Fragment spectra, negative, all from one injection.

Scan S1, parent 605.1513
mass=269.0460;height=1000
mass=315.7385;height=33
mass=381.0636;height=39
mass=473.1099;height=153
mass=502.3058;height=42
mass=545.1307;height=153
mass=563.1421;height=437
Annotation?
The ion is C28H29O15-. RT = 5428 s CE 35.
Peak formulas, by exact mass: 269.0460 C15H9O5-; 473.1099 C23H21O11-; 545.1307 C26H25O13- loss of C2H4O2; 563.1421 C26H27O14- loss of C2H2O

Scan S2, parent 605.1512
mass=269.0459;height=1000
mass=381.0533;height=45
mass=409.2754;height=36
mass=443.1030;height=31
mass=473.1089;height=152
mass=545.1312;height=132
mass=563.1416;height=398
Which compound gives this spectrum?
The ion is C28H29O15-. RT = 5168 s CE 35.
Peak formulas, by exact mass: 269.0459 C15H9O5-; 473.1089 C23H21O11-; 545.1312 C26H25O13- loss of C2H4O2; 563.1416 C26H27O14- loss of C2H2O

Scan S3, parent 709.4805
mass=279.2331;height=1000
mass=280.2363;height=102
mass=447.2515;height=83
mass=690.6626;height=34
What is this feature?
Ion C40H70O8P-, likely [M-H]- of C40H71O8P; structure open. Likely class: Glycerophospholipids. RT = 5311 s CE 35.
Peak formulas, by exact mass: 279.2331 C18H31O2-; 447.2515 C22H40O7P-
Chance of each structure for C40H71O8P [M-H]-: CCC=CCC=CCC=CCCCCCCCC(=O)OC(COC(=O)CCCCCCCC=CCCCCCCCC)COP(=O)(O)OC: 0.25; CCC=CCC=CCC=CCCCCCCCCCC(=O)OC(COC(=O)CCCCCCCC=CCCCCCC)COP(=O)(O)OC: 0.07; CCCCC=CCC=CCCCCCCCC(=O)OCC(COP(=O)(O)OCC)OC(=O)CCCCCCCC=CCC=CCCCCC: 0.06; CCCC=CCC=CCCCCCCCC(=O)OCC(COP(=O)(O)OCCC)OC(=O)CCCCCCCC=CCC=CCCCCC: 0.04; other: 0.58

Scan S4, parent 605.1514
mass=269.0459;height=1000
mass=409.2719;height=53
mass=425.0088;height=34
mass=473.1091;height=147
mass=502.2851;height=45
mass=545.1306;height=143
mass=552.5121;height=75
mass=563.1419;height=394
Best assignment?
The ion is C28H29O15-. RT = 5368 s CE 35.
Peak formulas, by exact mass: 269.0459 C15H9O5-; 473.1091 C23H21O11-; 545.1306 C26H25O13- loss of C2H4O2; 563.1419 C26H27O14- loss of C2H2O

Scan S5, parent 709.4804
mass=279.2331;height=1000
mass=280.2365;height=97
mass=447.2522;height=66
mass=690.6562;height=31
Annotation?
Ion C40H70O8P-, likely [M-H]- of C40H71O8P; structure open. Likely class: Glycerophospholipids. RT = 5425 s CE 35.
Peak formulas, by exact mass: 279.2331 C18H31O2-; 447.2522 C22H40O7P-
Chance of each structure for C40H71O8P [M-H]-: CCC=CCC=CCC=CCCCCCCCC(=O)OC(COC(=O)CCCCCCCC=CCCCCCCCC)COP(=O)(O)OC: 0.25; CCC=CCC=CCC=CCCCCCCCCCC(=O)OC(COC(=O)CCCCCCCC=CCCCCCC)COP(=O)(O)OC: 0.07; CCCCC=CCC=CCCCCCCCC(=O)OCC(COP(=O)(O)OCC)OC(=O)CCCCCCCC=CCC=CCCCCC: 0.06; CCCC=CCC=CCCCCCCCC(=O)OCC(COP(=O)(O)OCCC)OC(=O)CCCCCCCC=CCC=CCCCCC: 0.04; other: 0.58

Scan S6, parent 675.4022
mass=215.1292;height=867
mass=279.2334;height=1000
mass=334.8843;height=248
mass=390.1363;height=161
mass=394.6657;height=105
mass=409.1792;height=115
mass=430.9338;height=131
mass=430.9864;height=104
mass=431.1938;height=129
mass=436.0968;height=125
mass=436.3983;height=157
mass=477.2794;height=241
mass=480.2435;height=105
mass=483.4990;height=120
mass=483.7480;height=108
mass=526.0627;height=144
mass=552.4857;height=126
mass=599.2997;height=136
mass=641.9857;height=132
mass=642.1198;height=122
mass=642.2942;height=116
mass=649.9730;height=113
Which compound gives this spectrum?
Unknown. RT = 5183 s CE 35.

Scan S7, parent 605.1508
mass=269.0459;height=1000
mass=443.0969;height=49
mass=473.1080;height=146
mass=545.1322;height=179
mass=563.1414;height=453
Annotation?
The ion is C28H29O15-. RT = 5251 s CE 35.
Peak formulas, by exact mass: 269.0459 C15H9O5-; 443.0969 C22H19O10-; 473.1080 C23H21O11-; 545.1322 C26H25O13- loss of C2H4O2; 563.1414 C26H27O14- loss of C2H2O

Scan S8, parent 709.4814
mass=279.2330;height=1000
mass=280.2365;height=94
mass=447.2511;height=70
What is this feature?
Ion C40H70O8P-, likely [M-H]- of C40H71O8P; structure open. Likely class: Glycerophospholipids. RT = 5481 s CE 35.
Peak formulas, by exact mass: 279.2330 C18H31O2-; 447.2511 C22H40O7P-
Chance of each structure for C40H71O8P [M-H]-: CCC=CCC=CCC=CCCCCCCCC(=O)OC(COC(=O)CCCCCCCC=CCCCCCCCC)COP(=O)(O)OC: 0.25; CCC=CCC=CCC=CCCCCCCCCCC(=O)OC(COC(=O)CCCCCCCC=CCCCCCC)COP(=O)(O)OC: 0.07; CCCCC=CCC=CCCCCCCCC(=O)OCC(COP(=O)(O)OCC)OC(=O)CCCCCCCC=CCC=CCCCCC: 0.06; CCCC=CCC=CCCCCCCCC(=O)OCC(COP(=O)(O)OCCC)OC(=O)CCCCCCCC=CCC=CCCCCC: 0.04; other: 0.58

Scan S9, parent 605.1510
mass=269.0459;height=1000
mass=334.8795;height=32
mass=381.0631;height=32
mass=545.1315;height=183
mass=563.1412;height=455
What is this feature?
The ion is C28H29O15-. RT = 5308 s CE 35.
Peak formulas, by exact mass: 269.0459 C15H9O5-; 545.1315 C26H25O13- loss of C2H4O2; 563.1412 C26H27O14- loss of C2H2O

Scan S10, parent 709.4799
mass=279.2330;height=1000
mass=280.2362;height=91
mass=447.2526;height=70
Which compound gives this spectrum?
Ion C40H70O8P-, likely [M-H]- of C40H71O8P; structure open. Likely class: Glycerophospholipids. RT = 5591 s CE 35.
Peak formulas, by exact mass: 279.2330 C18H31O2-; 447.2526 C22H40O7P-
Chance of each structure for C40H71O8P [M-H]-: CCC=CCC=CCC=CCCCCCCCC(=O)OC(COC(=O)CCCCCCCC=CCCCCCCCC)COP(=O)(O)OC: 0.25; CCC=CCC=CCC=CCCCCCCCCCC(=O)OC(COC(=O)CCCCCCCC=CCCCCCC)COP(=O)(O)OC: 0.07; CCCCC=CCC=CCCCCCCCC(=O)OCC(COP(=O)(O)OCC)OC(=O)CCCCCCCC=CCC=CCCCCC: 0.06; CCCC=CCC=CCCCCCCCC(=O)OCC(COP(=O)(O)OCCC)OC(=O)CCCCCCCC=CCC=CCCCCC: 0.04; other: 0.58

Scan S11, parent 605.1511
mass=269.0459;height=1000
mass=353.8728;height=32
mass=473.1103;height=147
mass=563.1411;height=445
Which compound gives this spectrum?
Ion C28H29O15-, likely [M-H]- of C28H30O15; structure open. RT = 5531 s CE 35.
Peak formulas, by exact mass: 269.0459 C15H9O5-; 473.1103 C23H21O11-; 563.1411 C26H27O14- loss of C2H2O
Chance of each structure for C28H30O15 [M-H]-: 6''-Acetylapiin, CC(=O)OCC1OC(Oc2cc(O)c3c(=O)cc(-c4ccc(O)cc4)oc3c2)C(OC2OCC(O)(CO)C2O)C(O)C1O: 0.15; other: 0.85

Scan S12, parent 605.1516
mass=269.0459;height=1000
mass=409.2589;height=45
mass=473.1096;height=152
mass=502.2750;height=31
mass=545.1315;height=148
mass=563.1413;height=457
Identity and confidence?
The ion is C28H29O15-. RT = 5588 s CE 35.
Peak formulas, by exact mass: 269.0459 C15H9O5-; 473.1096 C23H21O11-; 545.1315 C26H25O13- loss of C2H4O2; 563.1413 C26H27O14- loss of C2H2O

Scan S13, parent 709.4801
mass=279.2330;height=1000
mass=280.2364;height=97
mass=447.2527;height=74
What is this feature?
Ion C40H70O8P-, likely [M-H]- of C40H71O8P; structure open. Likely class: Glycerophospholipids. RT = 5375 s CE 35.
Peak formulas, by exact mass: 279.2330 C18H31O2-; 447.2527 C22H40O7P-
Chance of each structure for C40H71O8P [M-H]-: CCC=CCC=CCC=CCCCCCCCC(=O)OC(COC(=O)CCCCCCCC=CCCCCCCCC)COP(=O)(O)OC: 0.25; CCC=CCC=CCC=CCCCCCCCCCC(=O)OC(COC(=O)CCCCCCCC=CCCCCCC)COP(=O)(O)OC: 0.07; CCCCC=CCC=CCCCCCCCC(=O)OCC(COP(=O)(O)OCC)OC(=O)CCCCCCCC=CCC=CCCCCC: 0.06; CCCC=CCC=CCCCCCCCC(=O)OCC(COP(=O)(O)OCCC)OC(=O)CCCCCCCC=CCC=CCCCCC: 0.04; other: 0.58

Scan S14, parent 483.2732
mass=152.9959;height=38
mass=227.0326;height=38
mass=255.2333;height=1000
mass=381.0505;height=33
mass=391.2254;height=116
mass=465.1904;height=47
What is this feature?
Level 3: LPG 16:0 | C22H45O9P | [M-H]-. The spectrum gives chain length, not branching or attachment site. RT = 5387 s CE 35.
Peak formulas, by exact mass: 255.2333 C16H31O2-; 391.2254 C19H36O6P- loss of C3H8O3

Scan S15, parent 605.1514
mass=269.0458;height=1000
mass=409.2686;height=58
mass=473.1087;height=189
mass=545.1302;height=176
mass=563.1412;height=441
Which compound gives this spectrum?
The ion is C28H29O15-. RT = 5648 s CE 35.
Peak formulas, by exact mass: 269.0458 C15H9O5-; 473.1087 C23H21O11-; 545.1302 C26H25O13- loss of C2H4O2; 563.1412 C26H27O14- loss of C2H2O

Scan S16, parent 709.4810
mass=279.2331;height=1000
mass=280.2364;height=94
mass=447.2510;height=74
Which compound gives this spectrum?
Ion C40H70O8P-, likely [M-H]- of C40H71O8P; structure open. RT = 5652 s CE 35.
Peak formulas, by exact mass: 279.2331 C18H31O2-; 447.2510 C22H40O7P-
Chance of each structure for C40H71O8P [M-H]-: CCC=CCC=CCC=CCCCCCCCC(=O)OC(COC(=O)CCCCCCCC=CCCCCCCCC)COP(=O)(O)OC: 0.25; CCC=CCC=CCC=CCCCCCCCCCC(=O)OC(COC(=O)CCCCCCCC=CCCCCCC)COP(=O)(O)OC: 0.07; CCCCC=CCC=CCCCCCCCC(=O)OCC(COP(=O)(O)OCC)OC(=O)CCCCCCCC=CCC=CCCCCC: 0.06; CCCC=CCC=CCCCCCCCC(=O)OCC(COP(=O)(O)OCCC)OC(=O)CCCCCCCC=CCC=CCCCCC: 0.04; other: 0.58

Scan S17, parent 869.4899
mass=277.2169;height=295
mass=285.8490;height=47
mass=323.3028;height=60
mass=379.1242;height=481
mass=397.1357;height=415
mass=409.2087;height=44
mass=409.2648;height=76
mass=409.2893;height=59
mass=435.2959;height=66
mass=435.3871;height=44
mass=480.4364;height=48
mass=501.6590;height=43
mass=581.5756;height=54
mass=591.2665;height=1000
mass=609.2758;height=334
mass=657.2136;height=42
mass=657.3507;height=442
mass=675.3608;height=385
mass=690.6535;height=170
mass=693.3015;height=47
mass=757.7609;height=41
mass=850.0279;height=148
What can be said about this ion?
No annotation. RT = 5493 s CE 35.

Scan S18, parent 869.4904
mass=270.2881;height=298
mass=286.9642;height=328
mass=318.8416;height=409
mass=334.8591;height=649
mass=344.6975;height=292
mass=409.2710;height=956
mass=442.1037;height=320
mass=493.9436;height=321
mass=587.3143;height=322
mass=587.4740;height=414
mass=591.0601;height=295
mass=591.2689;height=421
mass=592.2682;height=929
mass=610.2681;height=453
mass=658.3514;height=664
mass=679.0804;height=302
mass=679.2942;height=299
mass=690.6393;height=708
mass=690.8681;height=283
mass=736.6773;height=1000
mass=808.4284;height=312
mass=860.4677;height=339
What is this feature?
Unknown. RT = 5564 s CE 35.

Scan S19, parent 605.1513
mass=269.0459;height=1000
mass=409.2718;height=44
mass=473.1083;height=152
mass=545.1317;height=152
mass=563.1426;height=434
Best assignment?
The ion is C28H29O15-. RT = 5474 s CE 35.
Peak formulas, by exact mass: 269.0459 C15H9O5-; 473.1083 C23H21O11-; 545.1317 C26H25O13- loss of C2H4O2; 563.1426 C26H27O14- loss of C2H2O

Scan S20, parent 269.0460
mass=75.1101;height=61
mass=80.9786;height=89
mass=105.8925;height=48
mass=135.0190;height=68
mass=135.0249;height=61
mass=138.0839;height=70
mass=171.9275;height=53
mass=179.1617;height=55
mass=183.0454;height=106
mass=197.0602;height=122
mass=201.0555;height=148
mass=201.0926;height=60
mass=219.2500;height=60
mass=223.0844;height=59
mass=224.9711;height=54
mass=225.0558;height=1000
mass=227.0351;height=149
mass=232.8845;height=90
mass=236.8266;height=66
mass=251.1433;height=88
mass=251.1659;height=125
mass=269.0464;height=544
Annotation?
The ion is C15H9O5-. RT = 5296 s CE 35.
Peak formulas, by exact mass: 183.0454 C12H7O2- loss of C3H2O3; 197.0602 C13H9O2- loss of C2O3; 225.0558 C14H9O3- loss of CO2; 227.0351 C13H7O4- loss of C2H2O; 269.0464 precursor
Chance of each structure for C15H10O5 [M-H]-: 3,5,7-trihydroxy-2-(4-hydroxyphenyl)inden-1-one, O=C1C(c2ccc(O)cc2)=C(O)c2cc(O)cc(O)c21: 0.06; 2'-Hydroxydaidzein, O=c1c(-c2ccc(O)cc2O)coc2cc(O)ccc12: 0.04; other: 0.90

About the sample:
Listed for the study as a whole: Petroselinum crispum, blank sample
Acquired on: LTQ-FT (Thermo Fisher Scientific)
This injection: organism: Petroselinum crispum; cultivar: Paramount; tissue: shoot
Dataset: LC-MS analysis of parsley
